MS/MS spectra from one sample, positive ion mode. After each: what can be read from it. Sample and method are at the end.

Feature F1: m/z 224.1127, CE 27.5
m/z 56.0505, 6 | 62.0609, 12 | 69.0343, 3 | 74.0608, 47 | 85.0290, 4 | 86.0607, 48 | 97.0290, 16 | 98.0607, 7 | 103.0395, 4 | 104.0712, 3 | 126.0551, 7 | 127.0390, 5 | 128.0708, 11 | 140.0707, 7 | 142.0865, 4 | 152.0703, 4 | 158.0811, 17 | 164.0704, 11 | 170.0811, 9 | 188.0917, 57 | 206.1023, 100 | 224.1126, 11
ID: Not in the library, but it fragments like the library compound (CC(NC(C=O)C(O)C(O)C(O)CO)C(O)O) offset by -30.0106 = -CH2O. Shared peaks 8, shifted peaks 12. That gives C8H17NO6 ([M+H]+). The scaffold is a hypothesis.
Annotated peaks: m/z 62.0609 C2H8NO+ | m/z 69.0343 C4H5O+ | m/z 74.0608 C3H8NO+ | m/z 85.0290 C4H5O2+ | m/z 86.0607 C4H8NO+ | m/z 97.0290 C5H5O2+ | m/z 98.0607 C5H8NO+ | m/z 103.0395 C4H7O3+ | m/z 104.0712 C4H10NO2+ | m/z 126.0551 C6H8NO2+ | m/z 127.0390 C6H7O3+ | m/z 128.0708 C6H10NO2+ | m/z 140.0707 C7H10NO2+ | m/z 142.0865 C7H12NO2+ | m/z 152.0703 C8H10NO2+ | m/z 158.0811 C7H12NO3+ | m/z 170.0811 C8H12NO3+ | m/z 188.0917 C8H14NO4+ | m/z 206.1023 C8H16NO5+ | m/z 224.1126 C8H18NO6+ (precursor)

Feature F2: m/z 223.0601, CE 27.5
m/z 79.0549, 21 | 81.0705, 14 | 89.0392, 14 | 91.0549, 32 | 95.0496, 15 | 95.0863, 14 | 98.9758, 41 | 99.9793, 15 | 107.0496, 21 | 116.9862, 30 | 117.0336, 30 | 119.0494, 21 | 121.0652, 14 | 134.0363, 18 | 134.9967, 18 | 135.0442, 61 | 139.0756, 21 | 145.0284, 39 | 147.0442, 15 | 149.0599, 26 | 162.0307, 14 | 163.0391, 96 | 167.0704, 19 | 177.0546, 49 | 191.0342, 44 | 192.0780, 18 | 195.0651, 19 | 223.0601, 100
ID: Likely formula C11H10O5 ([M+H]+, ion C11H11O5+). (p = 0.84).
Annotated peaks: m/z 79.0549 C6H7+ | m/z 89.0392 C7H5+ | m/z 91.0549 C7H7+ | m/z 95.0496 C6H7O+ | m/z 107.0496 C7H7O+ | m/z 117.0336 C8H5O+ | m/z 119.0494 C8H7O+ | m/z 121.0652 C8H9O+ | m/z 134.0363 C8H6O2+• | m/z 135.0442 C8H7O2+ | m/z 139.0756 C8H11O2+ | m/z 145.0284 C9H5O2+ | m/z 147.0442 C9H7O2+ | m/z 149.0599 C9H9O2+ | m/z 162.0307 C9H6O3+• | m/z 163.0391 C9H7O3+ | m/z 167.0704 C9H11O3+ | m/z 177.0546 C10H9O3+ | m/z 191.0342 C10H7O4+ | m/z 195.0651 C10H11O4+ | m/z 223.0601 C11H11O5+ (precursor)

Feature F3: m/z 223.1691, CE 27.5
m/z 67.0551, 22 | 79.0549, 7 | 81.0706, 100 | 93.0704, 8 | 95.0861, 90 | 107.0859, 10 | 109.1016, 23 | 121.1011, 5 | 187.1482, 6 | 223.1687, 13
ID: Ion formula C14H23O2+; adduct and structure open. (p = 1.00).
Annotated peaks: m/z 67.0551 C5H7+ | m/z 79.0549 C6H7+ | m/z 81.0706 C6H9+ | m/z 93.0704 C7H9+ | m/z 95.0861 C7H11+ | m/z 107.0859 C8H11+ | m/z 109.1016 C8H13+ | m/z 121.1011 C9H13+ | m/z 187.1482 C14H19+ | m/z 223.1687 C14H23O2+ (precursor)

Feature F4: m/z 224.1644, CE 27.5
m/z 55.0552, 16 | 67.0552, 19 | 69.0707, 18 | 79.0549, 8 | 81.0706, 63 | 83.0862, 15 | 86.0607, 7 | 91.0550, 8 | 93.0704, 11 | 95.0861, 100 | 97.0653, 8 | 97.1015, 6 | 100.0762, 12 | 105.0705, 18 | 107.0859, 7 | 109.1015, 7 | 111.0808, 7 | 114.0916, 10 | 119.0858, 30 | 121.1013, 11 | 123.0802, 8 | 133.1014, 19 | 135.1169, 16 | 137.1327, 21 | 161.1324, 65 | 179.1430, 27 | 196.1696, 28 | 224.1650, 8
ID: Ion formula C13H22NO2+; adduct and structure open. (p = 0.99).
Annotated peaks: m/z 55.0552 C4H7+ | m/z 67.0552 C5H7+ | m/z 69.0707 C5H9+ | m/z 79.0549 C6H7+ | m/z 81.0706 C6H9+ | m/z 83.0862 C6H11+ | m/z 86.0607 C4H8NO+ | m/z 91.0550 C7H7+ | m/z 93.0704 C7H9+ | m/z 95.0861 C7H11+ | m/z 97.0653 C6H9O+ | m/z 97.1015 C7H13+ | m/z 100.0762 C5H10NO+ | m/z 105.0705 C8H9+ | m/z 107.0859 C8H11+ | m/z 109.1015 C8H13+ | m/z 111.0808 C7H11O+ | m/z 114.0916 C6H12NO+ | m/z 119.0858 C9H11+ | m/z 121.1013 C9H13+ | m/z 123.0802 C8H11O+ | m/z 133.1014 C10H13+ | m/z 135.1169 C10H15+ | m/z 137.1327 C10H17+ | m/z 161.1324 C12H17+ | m/z 179.1430 C12H19O+ | m/z 196.1696 C12H22NO+ | m/z 224.1650 C13H22NO2+ (precursor)

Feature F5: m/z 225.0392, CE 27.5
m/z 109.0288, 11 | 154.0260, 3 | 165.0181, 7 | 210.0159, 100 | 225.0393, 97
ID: Likely formula C10H8O6 ([M+H]+, ion C10H9O6+). (p = 0.94).
Structure candidates for C10H8O6 [M+H]+, most likely first: sideretin (reduced form), COc1c(O)c(O)c2oc(=O)ccc2c1O 0.12 | COc1c(O)c(O)c(O)c2oc(=O)ccc12 (in silico) 0.04 | not listed 0.84
Annotated peaks: m/z 109.0288 C6H5O2+ | m/z 165.0181 C8H5O4+ | m/z 210.0159 C9H6O6+• | m/z 225.0393 C10H9O6+ (precursor)

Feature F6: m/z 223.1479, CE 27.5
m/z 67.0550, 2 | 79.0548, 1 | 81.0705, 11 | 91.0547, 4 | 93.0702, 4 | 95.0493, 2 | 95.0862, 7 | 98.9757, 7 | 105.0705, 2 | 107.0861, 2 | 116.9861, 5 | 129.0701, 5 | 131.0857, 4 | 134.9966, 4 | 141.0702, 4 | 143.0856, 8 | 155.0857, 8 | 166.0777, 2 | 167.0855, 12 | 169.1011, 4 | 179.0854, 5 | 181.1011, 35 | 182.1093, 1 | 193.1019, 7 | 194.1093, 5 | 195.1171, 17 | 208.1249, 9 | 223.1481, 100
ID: Ion formula C17H19+; adduct and structure open. (p = 0.99).
Annotated peaks: m/z 67.0550 C5H7+ | m/z 81.0705 C6H9+ | m/z 91.0547 C7H7+ | m/z 93.0702 C7H9+ | m/z 95.0862 C7H11+ | m/z 105.0705 C8H9+ | m/z 107.0861 C8H11+ | m/z 129.0701 C10H9+ | m/z 131.0857 C10H11+ | m/z 141.0702 C11H9+ | m/z 143.0856 C11H11+ | m/z 155.0857 C12H11+ | m/z 167.0855 C13H11+ | m/z 169.1011 C13H13+ | m/z 179.0854 C14H11+ | m/z 181.1011 C14H13+ | m/z 193.1019 C15H13+ | m/z 194.1093 C15H14+• | m/z 195.1171 C15H15+ | m/z 208.1249 C16H16+• | m/z 223.1481 C17H19+ (precursor)

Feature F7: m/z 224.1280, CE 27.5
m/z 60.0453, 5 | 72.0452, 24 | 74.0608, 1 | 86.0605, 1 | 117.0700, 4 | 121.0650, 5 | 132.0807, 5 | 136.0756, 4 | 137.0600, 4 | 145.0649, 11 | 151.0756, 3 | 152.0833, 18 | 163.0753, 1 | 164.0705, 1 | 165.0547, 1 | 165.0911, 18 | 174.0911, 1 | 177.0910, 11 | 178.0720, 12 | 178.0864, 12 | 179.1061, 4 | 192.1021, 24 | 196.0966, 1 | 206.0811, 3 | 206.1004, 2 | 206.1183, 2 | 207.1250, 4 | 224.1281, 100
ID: Ion formula C12H18NO3+; adduct and structure open. (p = 0.99).
Annotated peaks: m/z 60.0453 C2H6NO+ | m/z 72.0452 C3H6NO+ | m/z 86.0605 C4H8NO+ | m/z 117.0700 C9H9+ | m/z 121.0650 C8H9O+ | m/z 132.0807 C9H10N+ | m/z 136.0756 C8H10NO+ | m/z 137.0600 C8H9O2+ | m/z 145.0649 C10H9O+ | m/z 151.0756 C9H11O2+ | m/z 152.0833 C9H12O2+• | m/z 163.0753 C10H11O2+ | m/z 164.0705 C9H10NO2+ | m/z 165.0547 C9H9O3+ | m/z 165.0911 C10H13O2+ | m/z 174.0911 C11H12NO+ | m/z 177.0910 C11H13O2+ | m/z 178.0864 C10H12NO2+ | m/z 179.1061 C11H15O2+ | m/z 192.1021 C11H14NO2+ | m/z 196.0966 C10H14NO3+ | m/z 206.1183 C12H16NO2+ | m/z 207.1250 C12H17NO2+• | m/z 224.1281 C12H18NO3+ (precursor)

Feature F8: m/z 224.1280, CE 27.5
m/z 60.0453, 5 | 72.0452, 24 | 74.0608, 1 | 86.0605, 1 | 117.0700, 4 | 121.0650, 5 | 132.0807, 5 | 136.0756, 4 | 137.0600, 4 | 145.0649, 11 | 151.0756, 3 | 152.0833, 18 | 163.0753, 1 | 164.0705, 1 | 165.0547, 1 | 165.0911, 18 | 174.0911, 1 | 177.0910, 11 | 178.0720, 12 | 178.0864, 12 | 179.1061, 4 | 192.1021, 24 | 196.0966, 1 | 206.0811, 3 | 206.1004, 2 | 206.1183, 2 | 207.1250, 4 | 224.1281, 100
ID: Ion formula C12H18NO3+; adduct and structure open. (p = 0.99).
Annotated peaks: m/z 60.0453 C2H6NO+ | m/z 72.0452 C3H6NO+ | m/z 86.0605 C4H8NO+ | m/z 117.0700 C9H9+ | m/z 121.0650 C8H9O+ | m/z 132.0807 C9H10N+ | m/z 136.0756 C8H10NO+ | m/z 137.0600 C8H9O2+ | m/z 145.0649 C10H9O+ | m/z 151.0756 C9H11O2+ | m/z 152.0833 C9H12O2+• | m/z 163.0753 C10H11O2+ | m/z 164.0705 C9H10NO2+ | m/z 165.0547 C9H9O3+ | m/z 165.0911 C10H13O2+ | m/z 174.0911 C11H12NO+ | m/z 177.0910 C11H13O2+ | m/z 178.0864 C10H12NO2+ | m/z 179.1061 C11H15O2+ | m/z 192.1021 C11H14NO2+ | m/z 196.0966 C10H14NO3+ | m/z 206.1183 C12H16NO2+ | m/z 207.1250 C12H17NO2+• | m/z 224.1281 C12H18NO3+ (precursor)

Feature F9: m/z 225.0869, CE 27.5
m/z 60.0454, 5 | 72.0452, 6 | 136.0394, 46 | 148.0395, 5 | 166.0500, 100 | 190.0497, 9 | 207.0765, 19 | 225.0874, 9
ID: Likely formula C10H12N2O4 ([M+H]+, ion C10H13N2O4+). (p = 0.98).
Structure candidates for C10H12N2O4 [M+H]+, most likely first: NC(=O)CCNc1cc(C(=O)O)ccc1O (in silico) 0.13 | not listed 0.87
Annotated peaks: m/z 60.0454 C2H6NO+ | m/z 72.0452 C3H6NO+ | m/z 136.0394 C7H6NO2+ | m/z 148.0395 C8H6NO2+ | m/z 166.0500 C8H8NO3+ | m/z 190.0497 C10H8NO3+ | m/z 207.0765 C10H11N2O3+ | m/z 225.0874 C10H13N2O4+ (precursor)

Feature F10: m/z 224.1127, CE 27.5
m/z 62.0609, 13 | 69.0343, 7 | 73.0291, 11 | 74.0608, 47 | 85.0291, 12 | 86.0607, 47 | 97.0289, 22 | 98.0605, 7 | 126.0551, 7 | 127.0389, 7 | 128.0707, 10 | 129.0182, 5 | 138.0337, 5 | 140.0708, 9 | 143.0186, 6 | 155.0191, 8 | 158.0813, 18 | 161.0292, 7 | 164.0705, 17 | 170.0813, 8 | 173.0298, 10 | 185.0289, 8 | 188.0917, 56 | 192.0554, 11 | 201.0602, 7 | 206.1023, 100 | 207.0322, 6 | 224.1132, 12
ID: Likely formula C8H17NO6 ([M+H]+, ion C8H18NO6+). (p = 0.72).
Annotated peaks: m/z 62.0609 C2H8NO+ | m/z 69.0343 C4H5O+ | m/z 73.0291 C3H5O2+ | m/z 74.0608 C3H8NO+ | m/z 85.0291 C4H5O2+ | m/z 86.0607 C4H8NO+ | m/z 97.0289 C5H5O2+ | m/z 98.0605 C5H8NO+ | m/z 126.0551 C6H8NO2+ | m/z 127.0389 C6H7O3+ | m/z 128.0707 C6H10NO2+ | m/z 129.0182 C5H5O4+ | m/z 140.0708 C7H10NO2+ | m/z 158.0813 C7H12NO3+ | m/z 170.0813 C8H12NO3+ | m/z 188.0917 C8H14NO4+ | m/z 206.1023 C8H16NO5+ | m/z 224.1132 C8H18NO6+ (precursor)

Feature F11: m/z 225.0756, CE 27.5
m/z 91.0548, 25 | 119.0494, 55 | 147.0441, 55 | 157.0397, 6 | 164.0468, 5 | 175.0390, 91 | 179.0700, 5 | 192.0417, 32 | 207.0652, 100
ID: Putatively Sinapic acid (C11H12O5, [M+H]+): COc1cc(C=CC(=O)O)cc(OC)c1O.
Annotated peaks: m/z 91.0548 C7H7+ benzyl/tropylium | m/z 119.0494 C8H7O+ | m/z 147.0441 C9H7O2+ coumaroyl acylium | m/z 175.0390 C10H7O3+ | m/z 179.0700 C10H11O3+ | m/z 192.0417 C10H8O4+• | m/z 207.0652 C11H11O4+

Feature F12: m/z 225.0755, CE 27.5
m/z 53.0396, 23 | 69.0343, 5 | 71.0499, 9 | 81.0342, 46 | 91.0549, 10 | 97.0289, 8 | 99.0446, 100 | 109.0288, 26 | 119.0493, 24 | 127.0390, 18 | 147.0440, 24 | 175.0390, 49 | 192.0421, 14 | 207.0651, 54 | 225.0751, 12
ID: Likely formula C11H12O5 ([M+H]+, ion C11H13O5+). (p = 0.84).
Annotated peaks: m/z 53.0396 C4H5+ | m/z 69.0343 C4H5O+ | m/z 71.0499 C4H7O+ | m/z 81.0342 C5H5O+ | m/z 91.0549 C7H7+ | m/z 97.0289 C5H5O2+ | m/z 99.0446 C5H7O2+ | m/z 109.0288 C6H5O2+ | m/z 119.0493 C8H7O+ | m/z 127.0390 C6H7O3+ | m/z 147.0440 C9H7O2+ | m/z 175.0390 C10H7O3+ | m/z 192.0421 C10H8O4+• | m/z 207.0651 C11H11O4+ | m/z 225.0751 C11H13O5+ (precursor)

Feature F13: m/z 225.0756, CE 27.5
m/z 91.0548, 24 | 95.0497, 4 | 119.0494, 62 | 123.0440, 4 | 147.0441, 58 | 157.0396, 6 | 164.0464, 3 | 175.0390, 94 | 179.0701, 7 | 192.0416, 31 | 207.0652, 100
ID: [M+H]+, C11H12O5, COc1cc(C=CC(=O)O)cc(OC)c1O, Sinapic acid [level 2].
Annotated peaks: m/z 91.0548 C7H7+ benzyl/tropylium | m/z 95.0497 C6H7O+ | m/z 119.0494 C8H7O+ | m/z 123.0440 C7H7O2+ | m/z 147.0441 C9H7O2+ coumaroyl acylium | m/z 175.0390 C10H7O3+ | m/z 179.0701 C10H11O3+ | m/z 192.0416 C10H8O4+• | m/z 207.0652 C11H11O4+

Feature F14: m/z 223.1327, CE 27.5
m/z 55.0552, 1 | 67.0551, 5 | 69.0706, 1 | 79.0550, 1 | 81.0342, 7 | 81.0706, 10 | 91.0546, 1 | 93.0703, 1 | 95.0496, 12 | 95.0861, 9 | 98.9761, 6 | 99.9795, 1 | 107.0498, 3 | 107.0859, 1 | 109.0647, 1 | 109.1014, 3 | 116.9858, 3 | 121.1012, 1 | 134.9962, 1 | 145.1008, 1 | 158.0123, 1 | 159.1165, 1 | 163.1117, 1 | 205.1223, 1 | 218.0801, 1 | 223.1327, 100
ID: Ion formula C13H19O3+; adduct and structure open. (p = 1.00).
Structure candidates for C13H18O3 [M+H]+, most likely first: 9-(furan-2-yl)non-8-enoic acid, O=C(O)CCCCCCC=Cc1ccco1 0.07 | not listed 0.93
Annotated peaks: m/z 55.0552 C4H7+ | m/z 67.0551 C5H7+ | m/z 69.0706 C5H9+ | m/z 79.0550 C6H7+ | m/z 81.0342 C5H5O+ | m/z 81.0706 C6H9+ | m/z 91.0546 C7H7+ | m/z 93.0703 C7H9+ | m/z 95.0496 C6H7O+ | m/z 95.0861 C7H11+ | m/z 107.0498 C7H7O+ | m/z 107.0859 C8H11+ | m/z 109.0647 C7H9O+ | m/z 109.1014 C8H13+ | m/z 121.1012 C9H13+ | m/z 145.1008 C11H13+ | m/z 159.1165 C12H15+ | m/z 163.1117 C11H15O+ | m/z 205.1223 C13H17O2+ | m/z 223.1327 C13H19O3+ (precursor)

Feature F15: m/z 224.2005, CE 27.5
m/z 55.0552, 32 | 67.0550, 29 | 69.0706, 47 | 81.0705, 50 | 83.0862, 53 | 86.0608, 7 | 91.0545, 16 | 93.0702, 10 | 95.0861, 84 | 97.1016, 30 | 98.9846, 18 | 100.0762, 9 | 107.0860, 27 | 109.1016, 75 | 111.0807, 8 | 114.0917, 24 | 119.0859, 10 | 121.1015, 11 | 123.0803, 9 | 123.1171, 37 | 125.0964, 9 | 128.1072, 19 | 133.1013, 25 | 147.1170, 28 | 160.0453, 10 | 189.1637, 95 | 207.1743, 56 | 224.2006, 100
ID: Ion formula C14H26NO+; adduct and structure open. (p = 0.98).
Annotated peaks: m/z 55.0552 C4H7+ | m/z 67.0550 C5H7+ | m/z 69.0706 C5H9+ | m/z 81.0705 C6H9+ | m/z 83.0862 C6H11+ | m/z 86.0608 C4H8NO+ | m/z 91.0545 C7H7+ | m/z 93.0702 C7H9+ | m/z 95.0861 C7H11+ | m/z 97.1016 C7H13+ | m/z 100.0762 C5H10NO+ | m/z 107.0860 C8H11+ | m/z 109.1016 C8H13+ | m/z 111.0807 C7H11O+ | m/z 114.0917 C6H12NO+ | m/z 119.0859 C9H11+ | m/z 121.1015 C9H13+ | m/z 123.0803 C8H11O+ | m/z 123.1171 C9H15+ | m/z 125.0964 C8H13O+ | m/z 128.1072 C7H14NO+ | m/z 147.1170 C11H15+ | m/z 189.1637 C14H21+ | m/z 207.1743 C14H23O+ | m/z 224.2006 C14H26NO+ (precursor)

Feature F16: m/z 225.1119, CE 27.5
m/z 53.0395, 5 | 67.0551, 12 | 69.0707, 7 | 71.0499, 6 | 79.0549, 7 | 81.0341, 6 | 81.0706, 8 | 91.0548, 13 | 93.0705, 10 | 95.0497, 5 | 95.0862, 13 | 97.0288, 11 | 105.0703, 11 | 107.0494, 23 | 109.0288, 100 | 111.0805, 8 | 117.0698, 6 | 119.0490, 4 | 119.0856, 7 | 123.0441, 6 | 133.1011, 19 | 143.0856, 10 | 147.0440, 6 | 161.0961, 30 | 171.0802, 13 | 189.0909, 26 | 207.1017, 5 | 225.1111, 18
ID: Likely formula C12H16O4 ([M+H]+, ion C12H17O4+). (p = 0.88).
Structure candidates for C12H16O4 [M+H]+, most likely first: 7-(2,5-dioxocyclopent-3-en-1-yl)heptanoic acid, O=C(O)CCCCCCC1C(=O)C=CC1=O 0.37 | not listed 0.63
Annotated peaks: m/z 53.0395 C4H5+ | m/z 67.0551 C5H7+ | m/z 69.0707 C5H9+ | m/z 71.0499 C4H7O+ | m/z 79.0549 C6H7+ | m/z 81.0341 C5H5O+ | m/z 81.0706 C6H9+ | m/z 91.0548 C7H7+ | m/z 93.0705 C7H9+ | m/z 95.0497 C6H7O+ | m/z 95.0862 C7H11+ | m/z 97.0288 C5H5O2+ | m/z 105.0703 C8H9+ | m/z 107.0494 C7H7O+ | m/z 109.0288 C6H5O2+ | m/z 111.0805 C7H11O+ | m/z 117.0698 C9H9+ | m/z 119.0490 C8H7O+ | m/z 119.0856 C9H11+ | m/z 123.0441 C7H7O2+ | m/z 133.1011 C10H13+ | m/z 143.0856 C11H11+ | m/z 147.0440 C9H7O2+ | m/z 161.0961 C11H13O+ | m/z 171.0802 C12H11O+ | m/z 189.0909 C12H13O2+ | m/z 207.1017 C12H15O3+ | m/z 225.1111 C12H17O4+ (precursor)

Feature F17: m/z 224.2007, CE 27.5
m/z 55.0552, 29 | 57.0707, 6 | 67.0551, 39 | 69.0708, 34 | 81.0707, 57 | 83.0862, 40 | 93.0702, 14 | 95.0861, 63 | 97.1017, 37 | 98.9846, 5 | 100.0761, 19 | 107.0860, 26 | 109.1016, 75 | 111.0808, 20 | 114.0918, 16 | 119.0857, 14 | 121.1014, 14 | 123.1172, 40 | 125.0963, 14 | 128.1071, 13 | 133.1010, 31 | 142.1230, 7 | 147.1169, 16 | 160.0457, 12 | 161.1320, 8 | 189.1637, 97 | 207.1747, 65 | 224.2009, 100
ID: Ion formula C14H26NO+; adduct and structure open. (p = 0.98).
Annotated peaks: m/z 55.0552 C4H7+ | m/z 57.0707 C4H9+ | m/z 67.0551 C5H7+ | m/z 69.0708 C5H9+ | m/z 81.0707 C6H9+ | m/z 83.0862 C6H11+ | m/z 93.0702 C7H9+ | m/z 95.0861 C7H11+ | m/z 97.1017 C7H13+ | m/z 100.0761 C5H10NO+ | m/z 107.0860 C8H11+ | m/z 109.1016 C8H13+ | m/z 111.0808 C7H11O+ | m/z 114.0918 C6H12NO+ | m/z 119.0857 C9H11+ | m/z 121.1014 C9H13+ | m/z 123.1172 C9H15+ | m/z 125.0963 C8H13O+ | m/z 128.1071 C7H14NO+ | m/z 142.1230 C8H16NO+ | m/z 147.1169 C11H15+ | m/z 161.1320 C12H17+ | m/z 189.1637 C14H21+ | m/z 207.1747 C14H23O+ | m/z 224.2009 C14H26NO+ (precursor)

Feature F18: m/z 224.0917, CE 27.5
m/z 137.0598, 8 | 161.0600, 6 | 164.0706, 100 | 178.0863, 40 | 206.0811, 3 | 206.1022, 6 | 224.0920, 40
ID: Ion formula C11H14NO4+; adduct and structure open. (p = 0.99).
Annotated peaks: m/z 137.0598 C8H9O2+ | m/z 161.0600 C10H9O2+ | m/z 164.0706 C9H10NO2+ | m/z 178.0863 C10H12NO2+ | m/z 224.0920 C11H14NO4+ (precursor)

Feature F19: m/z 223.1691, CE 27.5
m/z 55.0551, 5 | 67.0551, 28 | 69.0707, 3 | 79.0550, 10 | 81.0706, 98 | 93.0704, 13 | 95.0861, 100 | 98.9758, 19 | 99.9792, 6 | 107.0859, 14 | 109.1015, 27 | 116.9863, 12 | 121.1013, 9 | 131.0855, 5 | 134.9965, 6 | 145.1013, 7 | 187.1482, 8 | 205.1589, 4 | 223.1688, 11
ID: Ion formula C14H23O2+; adduct and structure open. (p = 1.00).
Annotated peaks: m/z 55.0551 C4H7+ | m/z 67.0551 C5H7+ | m/z 79.0550 C6H7+ | m/z 81.0706 C6H9+ | m/z 93.0704 C7H9+ | m/z 95.0861 C7H11+ | m/z 107.0859 C8H11+ | m/z 109.1015 C8H13+ | m/z 121.1013 C9H13+ | m/z 145.1013 C11H13+ | m/z 187.1482 C14H19+ | m/z 205.1589 C14H21O+ | m/z 223.1688 C14H23O2+ (precursor)

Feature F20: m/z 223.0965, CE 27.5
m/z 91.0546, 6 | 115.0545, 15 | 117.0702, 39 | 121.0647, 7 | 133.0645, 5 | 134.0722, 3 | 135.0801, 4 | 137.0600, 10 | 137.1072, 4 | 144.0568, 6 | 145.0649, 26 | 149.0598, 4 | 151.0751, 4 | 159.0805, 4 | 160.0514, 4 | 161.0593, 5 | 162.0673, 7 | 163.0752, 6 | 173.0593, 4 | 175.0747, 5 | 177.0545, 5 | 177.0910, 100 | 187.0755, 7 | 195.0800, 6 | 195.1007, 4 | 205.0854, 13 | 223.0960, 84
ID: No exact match. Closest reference: 6-hydroxy-8-methoxy-3-methyl-3,4-dihydroisocoumarin, COc1cc(O)cc2c1C(=O)OC(C)C2 ([M+H]+ 209.0808), shifted by +14.0157 (+CH2). 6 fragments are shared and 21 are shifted. Formula C12H14O4, [M+H]+. The scaffold is a hypothesis.
Annotated peaks: m/z 91.0546 C7H7+ | m/z 115.0545 C9H7+ | m/z 117.0702 C9H9+ | m/z 121.0647 C8H9O+ | m/z 133.0645 C9H9O+ | m/z 135.0801 C9H11O+ | m/z 137.0600 C8H9O2+ | m/z 145.0649 C10H9O+ | m/z 149.0598 C9H9O2+ | m/z 151.0751 C9H11O2+ | m/z 159.0805 C11H11O+ | m/z 161.0593 C10H9O2+ | m/z 163.0752 C10H11O2+ | m/z 173.0593 C11H9O2+ | m/z 175.0747 C11H11O2+ | m/z 177.0910 C11H13O2+ | m/z 187.0755 C12H11O2+ | m/z 205.0854 C12H13O3+ | m/z 223.0960 C12H15O4+ (precursor)

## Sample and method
Study organism: Coptis chinensis
Mass spectrometer: Q Exactive
Project: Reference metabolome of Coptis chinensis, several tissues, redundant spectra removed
